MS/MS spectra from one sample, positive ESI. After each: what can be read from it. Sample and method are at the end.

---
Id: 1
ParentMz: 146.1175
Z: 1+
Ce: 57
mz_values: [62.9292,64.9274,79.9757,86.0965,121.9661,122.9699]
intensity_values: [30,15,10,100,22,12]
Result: Ion formula C7H16NO2+; adduct and structure open. Estimated probability 1.00. It comes off at 193 s.

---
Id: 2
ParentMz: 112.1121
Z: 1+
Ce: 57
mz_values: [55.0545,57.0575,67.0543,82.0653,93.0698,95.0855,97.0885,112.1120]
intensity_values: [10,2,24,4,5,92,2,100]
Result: Assigned ions: 95.0855 C7H11+, 82.0653 C5H8N+, 67.0543 C5H7+, 55.0545 C4H7+. Ion formula C7H14N+; adduct and structure open. Estimated probability 1.00. It comes off at 194 s.

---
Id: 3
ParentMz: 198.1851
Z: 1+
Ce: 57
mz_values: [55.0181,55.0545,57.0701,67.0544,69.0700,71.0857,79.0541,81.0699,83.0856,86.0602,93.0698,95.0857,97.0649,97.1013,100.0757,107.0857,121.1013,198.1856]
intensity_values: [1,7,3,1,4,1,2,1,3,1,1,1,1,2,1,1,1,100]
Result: Peaks explained: 97.1013 C7H13+, 83.0856 C6H11+, 79.0541 C6H7+, 69.0700 C5H9+, 57.0701 C4H9+, 55.0545 C4H7+. Ion formula C12H24NO+; adduct and structure open. Estimated probability 1.00. It comes off at 194 s.
Possible structures (probability): Azacyclotridecan-2-one, O=C1CCCCCCCCCCCN1 as [M+H]+ (0.46); 5-aminododecanoic acid, CCCCCCCC(N)CCCC(=O)O as [M+H-H2O]+ (0.03); none of these (0.51)

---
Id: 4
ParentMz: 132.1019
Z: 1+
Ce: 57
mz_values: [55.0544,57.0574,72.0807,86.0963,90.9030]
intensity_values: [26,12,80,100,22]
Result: Peaks explained: 86.0963 C5H12N+, 72.0807 C4H10N+, 55.0544 C4H7+. Ion formula C6H14NO2+; adduct and structure open. Likely class: Carboxylic acids and derivatives. Estimated probability 1.00. It comes off at 194 s.

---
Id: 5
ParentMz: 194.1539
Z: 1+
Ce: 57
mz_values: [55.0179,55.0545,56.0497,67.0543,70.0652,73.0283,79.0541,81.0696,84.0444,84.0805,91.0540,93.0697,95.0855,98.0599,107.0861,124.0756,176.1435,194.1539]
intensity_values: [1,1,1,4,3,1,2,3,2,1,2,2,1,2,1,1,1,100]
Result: Fragment formulas: 93.0697 C7H9+, 84.0444 C4H6NO+, 81.0696 C6H9+, 79.0541 C6H7+, 70.0652 C4H8N+, 67.0543 C5H7+. Likely formula C12H19NO ([M+H]+, ion C12H20NO+). Estimated probability 0.86. It comes off at 195 s.
Possible structures for C12H19NO [M+H]+ (probability): 1-azatricyclo[7.3.1.05,13]tridecan-2-one, O=C1CCC2CCCC3CCCN1C32 (0.15); 4-methyl-9-azatricyclo[7.3.0.03,5]dodecan-8-one, CC1C2CCC(=O)N3CCCC3CC12 (0.06); C=CCC1CCCC(=O)N2CCCC12 (0.05); none of these (0.74)

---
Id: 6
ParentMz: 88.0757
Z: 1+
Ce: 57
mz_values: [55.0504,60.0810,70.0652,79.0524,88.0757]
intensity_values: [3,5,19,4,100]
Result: Fragment formulas: 70.0652 C4H8N+, 60.0810 C3H10N+. Likely formula C4H9NO ([M+H]+, ion C4H10NO+). Estimated probability 0.98. It comes off at 195 s.
Possible structures for C4H9NO [M+H]+ (probability): 2-(1-Aziridinyl)ethanol, OCCN1CC1 (0.08); butanal oxime, CCCC=NO (0.03); none of these (0.89)

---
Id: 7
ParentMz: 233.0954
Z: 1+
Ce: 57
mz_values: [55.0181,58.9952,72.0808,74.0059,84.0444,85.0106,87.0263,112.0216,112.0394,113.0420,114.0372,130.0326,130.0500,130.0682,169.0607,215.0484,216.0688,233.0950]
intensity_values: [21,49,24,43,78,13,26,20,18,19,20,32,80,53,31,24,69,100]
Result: Fragment formulas: 216.0688 C9H14NO3S+, 130.0682 C6H12NS+, 130.0500 C5H8NO3+, 84.0444 C4H6NO+. Likely formula C9H16N2O3S ([M+H]+, ion C9H17N2O3S+). Estimated probability 0.96. It comes off at 195 s.

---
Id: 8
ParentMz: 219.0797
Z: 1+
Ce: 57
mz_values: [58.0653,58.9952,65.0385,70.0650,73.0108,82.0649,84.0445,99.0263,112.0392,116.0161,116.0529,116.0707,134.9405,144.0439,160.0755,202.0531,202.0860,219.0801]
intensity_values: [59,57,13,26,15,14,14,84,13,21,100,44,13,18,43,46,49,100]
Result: Fragment formulas: 116.0529 C5H10NS+, 99.0263 C5H7S+, 58.0653 C3H8N+. Likely formula C8H14N2O3S ([M+H]+, ion C8H15N2O3S+). Likely class: Carboxylic acids and derivatives. Estimated probability 0.95. It comes off at 196 s.
Possible structures for C8H14N2O3S [M+H]+ (probability): CC1(C)NC(C(=O)NCC(=O)O)CS1 (in silico) (0.11); C=CCSCC(N)C(=O)NCC(=O)O (in silico) (0.05); none of these (0.84)

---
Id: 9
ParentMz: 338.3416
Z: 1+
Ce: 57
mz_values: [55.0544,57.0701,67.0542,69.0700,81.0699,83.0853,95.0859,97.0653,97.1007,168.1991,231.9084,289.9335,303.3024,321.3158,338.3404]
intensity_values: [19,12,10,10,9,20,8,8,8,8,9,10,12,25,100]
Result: Assigned ions: 321.3158 C22H41O+, 83.0853 C6H11+, 57.0701 C4H9+, 55.0544 C4H7+. Ion formula C22H44NO+; adduct and structure open. Estimated probability 1.00. It comes off at 196 s.

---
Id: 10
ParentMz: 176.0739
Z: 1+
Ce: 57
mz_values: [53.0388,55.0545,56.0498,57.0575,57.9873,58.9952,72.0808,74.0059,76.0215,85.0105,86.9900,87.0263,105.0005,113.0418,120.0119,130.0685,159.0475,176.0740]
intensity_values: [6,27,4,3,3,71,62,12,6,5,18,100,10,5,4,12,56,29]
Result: Fragments: 87.0263 C4H7S+, 58.9952 C2H3S+. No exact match. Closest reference: S-allyl-L-cysteine, C=CCSCC(N)C(=O)O ([M+H]+ 162.0583), shifted by +14.0157 (+CH2). Formula C7H13NO2S, [M+H]+. Treat the relationship as a lead only. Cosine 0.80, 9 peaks. It comes off at 196 s.

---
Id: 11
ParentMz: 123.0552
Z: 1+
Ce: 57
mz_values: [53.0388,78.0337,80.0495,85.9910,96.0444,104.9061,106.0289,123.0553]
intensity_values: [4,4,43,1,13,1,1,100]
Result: Level 2: Nicotinamide | C6H6N2O | [M+H]+ | c1ccc(C(=N)O)cn1. Class: Pyridines and derivatives. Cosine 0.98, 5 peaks. It comes off at 196 s.

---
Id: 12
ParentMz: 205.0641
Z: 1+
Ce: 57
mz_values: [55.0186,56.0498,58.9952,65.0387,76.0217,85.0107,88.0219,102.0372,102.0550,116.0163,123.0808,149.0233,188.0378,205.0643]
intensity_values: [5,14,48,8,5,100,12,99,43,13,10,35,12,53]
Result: Fragments: 102.0372 C4H8NS+, 85.0107 C4H5S+, 58.9952 C2H3S+. Ion formula C7H13N2O3S+; adduct and structure open. Likely class: Carboxylic acids and derivatives. Estimated probability 1.00. It comes off at 197 s.

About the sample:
Source: Homo sapiens
MS platform: Thermo Q Exactive HF hybrid Orbitrap
Material: A549 cells
Time: 4 days
Treatment: mock infection (DMEM only)
Strain: A549
Sample: genotype: Human
Data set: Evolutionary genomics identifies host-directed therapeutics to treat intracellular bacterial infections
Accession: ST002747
